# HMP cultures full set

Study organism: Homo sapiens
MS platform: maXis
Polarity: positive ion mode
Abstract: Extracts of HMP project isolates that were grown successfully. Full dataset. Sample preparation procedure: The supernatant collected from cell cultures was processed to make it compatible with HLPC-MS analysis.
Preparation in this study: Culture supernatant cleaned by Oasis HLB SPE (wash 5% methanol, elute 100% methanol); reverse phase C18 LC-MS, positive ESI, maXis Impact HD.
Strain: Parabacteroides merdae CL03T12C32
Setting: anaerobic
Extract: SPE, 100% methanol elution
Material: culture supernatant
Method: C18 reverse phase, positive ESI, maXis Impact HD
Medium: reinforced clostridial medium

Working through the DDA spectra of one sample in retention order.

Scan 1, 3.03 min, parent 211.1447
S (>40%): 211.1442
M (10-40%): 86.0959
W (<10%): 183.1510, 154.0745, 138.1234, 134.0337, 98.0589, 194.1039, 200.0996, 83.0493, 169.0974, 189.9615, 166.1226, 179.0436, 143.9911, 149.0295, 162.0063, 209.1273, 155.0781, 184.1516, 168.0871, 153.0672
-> The ion is C11H19N2O2+. Class: Carboxylic acids and derivatives. (p = 0.98).
Peak formulas, by exact mass: 211.1442: precursor | 169.0974: C8H13N2O2+ loss of C3H6 | 166.1226: C10H16NO+ loss of CH3NO | 98.0589: C5H8NO+ | 86.0959: C5H12N+ | 83.0493: C5H7O+
Structure candidates for C11H18N2O2 [M+H]+, most likely first: Cyclo(proline-leucine), CC(C)CC1NC(=O)C2CCCN2C1=O, p=0.10 | CCCCC1NC(=O)C2CCCN2C1=O, p=0.05 | not listed, p=0.85

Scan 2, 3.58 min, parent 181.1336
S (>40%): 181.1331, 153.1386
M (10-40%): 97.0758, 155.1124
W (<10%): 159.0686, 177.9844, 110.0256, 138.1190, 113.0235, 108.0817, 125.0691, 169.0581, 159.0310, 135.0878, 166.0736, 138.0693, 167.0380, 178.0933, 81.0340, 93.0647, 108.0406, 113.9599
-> Ion C10H17N2O+, likely [M+H]+ of C10H16N2O; structure open. (p = 0.92).
Peak formulas, by exact mass: 181.1331: precursor | 153.1386: C9H17N2+ loss of CO | 108.0817: C7H10N+ loss of C3H7NO | 97.0758: C5H9N2+ loss of C5H8O | 81.0340: C5H5O+

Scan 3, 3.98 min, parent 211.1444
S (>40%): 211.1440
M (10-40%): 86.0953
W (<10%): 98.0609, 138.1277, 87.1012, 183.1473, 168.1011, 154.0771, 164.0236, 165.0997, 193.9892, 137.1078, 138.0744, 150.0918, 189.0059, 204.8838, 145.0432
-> The ion is C11H19N2O2+. (p = 0.95).
Peak formulas, by exact mass: 211.1440: precursor | 183.1473: C10H19N2O+ loss of CO | 168.1011: C9H14NO2+ loss of C2H5N | 150.0918: C9H12NO+ loss of C2H7NO | 138.1277: C9H16N+ loss of C2H3NO2 | 137.1078: C8H13N2+ loss of C3H6O2 | 98.0609: C5H8NO+ | 86.0953: C5H12N+
Structure candidates for C11H18N2O2 [M+H]+, most likely first: Cyclo(proline-leucine), CC(C)CC1NC(=O)C2CCCN2C1=O, p=0.09 | CCCCC1NC(=O)C2CCCN2C1=O, p=0.04 | not listed, p=0.87

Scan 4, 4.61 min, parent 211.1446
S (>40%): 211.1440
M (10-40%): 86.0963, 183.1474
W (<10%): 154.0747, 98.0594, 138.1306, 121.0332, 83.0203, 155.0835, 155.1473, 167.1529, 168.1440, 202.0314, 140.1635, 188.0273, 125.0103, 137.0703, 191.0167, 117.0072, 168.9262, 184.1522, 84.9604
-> The ion is C11H19N2O2+. Class: Carboxylic acids and derivatives. (p = 1.00).
Peak formulas, by exact mass: 211.1440: precursor | 183.1474: C10H19N2O+ loss of CO | 167.1529: C10H19N2+ loss of CO2 | 137.0703: C7H9N2O+ loss of C4H10O | 98.0594: C5H8NO+ | 86.0963: C5H12N+
Structure candidates for C11H18N2O2 [M+H]+, most likely first: Cyclo(proline-leucine), CC(C)CC1NC(=O)C2CCCN2C1=O, p=0.12 | not listed, p=0.88

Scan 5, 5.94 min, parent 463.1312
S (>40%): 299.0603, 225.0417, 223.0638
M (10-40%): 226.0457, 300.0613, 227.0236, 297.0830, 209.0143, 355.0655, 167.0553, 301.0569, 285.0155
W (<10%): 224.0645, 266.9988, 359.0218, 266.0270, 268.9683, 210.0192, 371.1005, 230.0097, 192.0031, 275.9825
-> The ion is C23H22F3N2O3S+. (p = 0.92).
Peak formulas, by exact mass: 301.0569: C16H8F3N2O+ | 230.0097: C6H7F3NO3S+

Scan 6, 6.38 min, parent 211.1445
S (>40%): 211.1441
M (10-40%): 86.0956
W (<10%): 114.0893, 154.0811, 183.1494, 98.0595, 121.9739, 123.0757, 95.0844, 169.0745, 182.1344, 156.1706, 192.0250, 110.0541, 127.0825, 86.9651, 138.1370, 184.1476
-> The ion is C11H19N2O2+. (p = 0.94).
Peak formulas, by exact mass: 211.1441: precursor | 183.1494: C10H19N2O+ loss of CO | 98.0595: C5H8NO+ | 95.0844: C7H11+ | 86.0956: C5H12N+
Structure candidates for C11H18N2O2 [M+H]+, most likely first: Cyclo(proline-leucine), CC(C)CC1NC(=O)C2CCCN2C1=O, p=0.10 | CCCCC1NC(=O)C2CCCN2C1=O, p=0.08 | not listed, p=0.82

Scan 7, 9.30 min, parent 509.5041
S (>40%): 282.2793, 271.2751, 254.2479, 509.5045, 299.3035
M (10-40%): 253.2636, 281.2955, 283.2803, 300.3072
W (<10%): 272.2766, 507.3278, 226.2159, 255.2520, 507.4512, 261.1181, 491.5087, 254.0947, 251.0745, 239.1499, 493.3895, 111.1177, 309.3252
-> Ion C32H65N2O2+, likely [M+H]+ of C32H64N2O2; structure open. Class: Fatty Acyls. (p = 0.91).
Peak formulas, by exact mass: 509.5045: precursor | 299.3035: C18H39N2O+ | 282.2793: C18H36NO+ | 281.2955: C18H37N2+ | 271.2751: C16H35N2O+ | 254.2479: C16H32NO+ | 253.2636: C16H33N2+ | 226.2159: C14H28NO+
Structure candidates for C32H64N2O2 [M+H]+, most likely first: N-[2-(tetradecanoylamino)ethyl]hexadecanamide, CCCCCCCCCCCCCCCC(=O)NCCNC(=O)CCCCCCCCCCCCC, p=0.50 | not listed, p=0.50

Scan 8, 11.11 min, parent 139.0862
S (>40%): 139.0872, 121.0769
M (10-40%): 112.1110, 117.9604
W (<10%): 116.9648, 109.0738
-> Ion C7H11N2O+, likely [M+H]+ of C7H10N2O; structure open. (p = 0.92).
Peak formulas, by exact mass: 139.0872: precursor | 121.0769: C7H9N2+ loss of H2O
Structure candidates for C7H10N2O [M+H]+, most likely first: 3-(2-methyl-1H-imidazol-5-yl)prop-2-en-1-ol, Cc1ncc(C=CCO)[nH]1, p=0.07 | (5-ethenyl-1-methylimidazol-2-yl)methanol, C=Cc1cnc(CO)n1C, p=0.06 | (4-amino-5-methyl-3-pyridinyl)methanol, Cc1cncc(CO)c1N, p=0.06 | [2-(methylamino)-3-pyridinyl]methanol, CNc1ncccc1CO, p=0.03 | not listed, p=0.78

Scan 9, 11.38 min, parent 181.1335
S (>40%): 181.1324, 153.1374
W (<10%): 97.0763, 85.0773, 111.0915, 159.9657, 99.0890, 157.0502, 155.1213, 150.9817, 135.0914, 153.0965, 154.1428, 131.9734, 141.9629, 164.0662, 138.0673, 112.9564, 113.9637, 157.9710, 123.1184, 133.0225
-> Ion C10H17N2O+, likely [M+H]+ of C10H16N2O; structure open. (p = 0.92).
Peak formulas, by exact mass: 181.1324: precursor | 153.1374: C9H17N2+ loss of CO | 135.0914: C8H11N2+ loss of C2H6O | 111.0915: C6H11N2+ loss of C4H6O | 97.0763: C5H9N2+ loss of C5H8O

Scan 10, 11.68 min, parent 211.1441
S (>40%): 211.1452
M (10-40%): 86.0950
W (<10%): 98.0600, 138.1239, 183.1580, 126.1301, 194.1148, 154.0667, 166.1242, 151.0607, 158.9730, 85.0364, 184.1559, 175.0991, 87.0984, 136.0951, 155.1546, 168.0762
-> The ion is C11H19N2O2+. (p = 0.95).
Peak formulas, by exact mass: 211.1452: precursor | 155.1546: C9H19N2+ loss of C2O2 | 98.0600: C5H8NO+ | 86.0950: C5H12N+
